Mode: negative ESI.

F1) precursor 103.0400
strong (>30%): 103.0401 [precursor] 59.0136 [C2H3O2- (loss of C2H4O)] 73.0296 [C3H5O2- (loss of CH2O)] 87.9903
Composition C4H7O3-; not identified further. Estimated probability 0.99. Observed at 3.2 min. Collision energy 40.

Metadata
Source: Homo sapiens
Acquired on: Thermo Q Exactive Plus Orbitrap
Sample: clinical group: glioblastoma; material: peripheral blood myeloid cells; chromatography: HILIC; Water''s Xbridge amide (100 x 3mm, 3.5 um); treatment: PBMC
Dataset: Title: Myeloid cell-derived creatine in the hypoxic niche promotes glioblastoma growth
